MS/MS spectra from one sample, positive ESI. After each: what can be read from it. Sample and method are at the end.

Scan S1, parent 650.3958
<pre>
81.0700	80 = C6H9+
87.0441	264 = C4H7O2+
89.0598	999 = C4H9O2+
99.0805	258 = C6H11O+
103.0390	752 = C4H7O3+
103.0753	45 = C5H11O2+
107.0703	28
131.0702	76 = C6H11O3+
133.0859	733 = C6H13O3+
143.1067	74 = C8H15O2+
147.0651	87 = C6H11O4+
163.0967	34
175.0970	35
177.1122	186 = C8H17O4+
187.1326	40
191.0916	34
221.1388	27
235.1176	30
239.1488	33
283.1752	33
327.2018	30
633.3703	118 = C28H57O15+
</pre>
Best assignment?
Ion C28H60NO15+, likely [M+NH4]+ of C28H56O15; structure open. Elutes at 5.6 min.

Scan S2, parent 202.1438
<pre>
79.0544	78 = C6H7+
83.0856	74 = C6H11+
93.0699	53 = C7H9+
97.1012	215 = C7H13+
98.0965	999 = C6H12N+
107.0856	218 = C8H11+
111.0805	85 = C7H11O+
121.1012	69 = C9H13+
124.1122	61 = C8H14N+
125.0962	330 = C8H13O+
135.0804	166 = C9H11O+
139.1118	56 = C9H15O+
142.0863	814 = C7H12NO2+
142.1227	100 = C8H16NO+
152.1071	74 = C9H14NO+
153.0911	167 = C9H13O2+
156.1384	224 = C9H18NO+
160.0969	669 = C7H14NO3+
167.1067	181 = C10H15O2+
170.1176	688 = C9H16NO2+
184.0756	57
185.1173	109 = C10H17O3+
</pre>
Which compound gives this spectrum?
Composition C10H20NO3+; not identified further. Elutes at 5.7 min.

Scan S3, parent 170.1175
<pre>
79.0544	440 = C6H7+
81.0700	138 = C6H9+
83.0856	553 = C6H11+
85.0649	49 = C5H9O+
86.0601	123 = C4H8NO+
93.0699	322 = C7H9+
97.1012	957 = C7H13+
100.0757	68 = C5H10NO+
100.1121	125 = C6H14N+
107.0855	999 = C8H11+
109.0648	77 = C7H9O+
109.1012	108 = C8H13+
111.0804	67 = C7H11O+
117.0698	74 = C9H9+
124.1121	449 = C8H14N+
125.0961	872 = C8H13O+
128.0705	44 = C6H10NO2+
135.0804	482 = C9H11O+
142.1227	308 = C8H16NO+
152.1062	133 = C9H14NO+
153.0910	417 = C9H13O2+
170.1175	668 = C9H16NO2+ precursor
</pre>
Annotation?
Composition C9H16NO2+; not identified further. Possibly formed in the source. Elutes at 5.7 min.

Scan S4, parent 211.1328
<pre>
93.0699	28
95.0492	999 = C6H7O+
99.0441	206 = C5H7O2+
105.0335	20
107.0855	39
109.0648	59 = C7H9O+
123.1168	51 = C9H15+
133.1012	42 = C10H13+
135.0804	63 = C9H11O+
149.0597	38
151.0755	22
151.1118	54 = C10H15O+
153.0911	157 = C9H13O2+
169.1224	54 = C10H17O2+
175.1119	29
193.1223	43 = C12H17O2+
211.1319	31 = C12H19O3+ precursor
</pre>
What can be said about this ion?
Composition C12H19O3+; not identified further. Elutes at 5.7 min.

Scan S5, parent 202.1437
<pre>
79.0544	78 = C6H7+
81.0701	30
83.0856	114 = C6H11+
93.0699	48 = C7H9+
97.1012	364 = C7H13+
107.0855	312 = C8H11+
109.1012	23
111.0804	22
124.1121	93 = C8H14N+
125.0961	513 = C8H13O+
135.0804	245 = C9H11O+
142.1227	150 = C8H16NO+
152.1070	121 = C9H14NO+
153.0910	215 = C9H13O2+
156.1384	28
157.1224	26
170.1176	999 = C9H16NO2+
171.1015	43 = C9H15O3+
</pre>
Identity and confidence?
Ion C10H20NO3+, likely [M+H]+ of C10H19NO3; structure open. Elutes at 5.6 min.
Ranked candidates for C10H19NO3 [M+H]+: 42% methyl 9-amino-9-oxononanoate, COC(=O)CCCCCCCC(N)=O; 3% 10-amino-10-oxodecanoic acid, NC(=O)CCCCCCCCC(=O)O; 3% 8-amino-3,6-dimethyl-8-oxooctanoic acid, CC(CCC(C)CC(=O)O)CC(N)=O; 52% none of these

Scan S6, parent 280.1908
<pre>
85.0649	999 = C5H9O+
93.0699	32
95.0855	35
96.0807	66 = C6H10N+
107.0855	43 = C8H11+
109.0649	23
114.0914	709 = C6H12NO+
121.1012	167 = C9H13+
123.0805	24
125.0961	59 = C8H13O+
131.0856	30
139.1117	83 = C9H15O+
149.0962	211 = C10H13O+
152.1070	155 = C9H14NO+
167.1067	151 = C10H15O2+
207.1016	62 = C12H15O3+
248.1258	591
262.1801	130 = C16H24NO2+
280.1906	343 = C16H26NO3+ precursor
</pre>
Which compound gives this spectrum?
Composition C16H26NO3+; not identified further. Elutes at 5.7 min.

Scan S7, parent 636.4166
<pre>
81.0701	91 = C6H9+
87.0441	162 = C4H7O2+
89.0598	999 = C4H9O2+
99.0441	27
99.0805	203 = C6H11O+
107.0703	25
113.0963	36
131.0702	54 = C6H11O3+
133.0860	916 = C6H13O3+
143.1068	134 = C8H15O2+
151.0965	34
177.1122	187 = C8H17O4+
187.1328	64 = C10H19O3+
195.1228	51 = C8H19O5+
221.1386	21
231.1594	85 = C12H23O4+
239.1490	43 = C10H23O6+
275.1859	26
619.3913	98 = C28H59O14+
</pre>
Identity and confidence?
Ion C28H62NO14+, likely [M+NH4]+ of C28H58O14; structure open. Elutes at 5.7 min.

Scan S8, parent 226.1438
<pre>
79.0543	38
95.0491	128 = C6H7O+
96.0806	999 = C6H10N+
112.0755	31
114.0912	90 = C6H12NO+
126.0912	24
149.0596	159 = C9H9O2+
180.1381	24
190.1224	100 = C12H16NO+
191.1064	153 = C12H15O2+
208.1330	939 = C12H18NO2+
226.1435	121 = C12H20NO3+ precursor
</pre>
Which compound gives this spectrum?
Composition C12H20NO3+; not identified further. Elutes at 5.7 min.

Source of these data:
Source given for the study: environmental samples
Acquired on: Q Exactive
Preparation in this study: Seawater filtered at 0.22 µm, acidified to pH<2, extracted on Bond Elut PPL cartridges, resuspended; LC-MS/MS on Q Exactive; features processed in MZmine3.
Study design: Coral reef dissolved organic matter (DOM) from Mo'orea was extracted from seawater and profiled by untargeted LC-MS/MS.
Material: seawater DOM (PPL extract)
Method: Q Exactive LC-MS/MS, PPL extract
Setting: coral reef, Mo'orea
Title: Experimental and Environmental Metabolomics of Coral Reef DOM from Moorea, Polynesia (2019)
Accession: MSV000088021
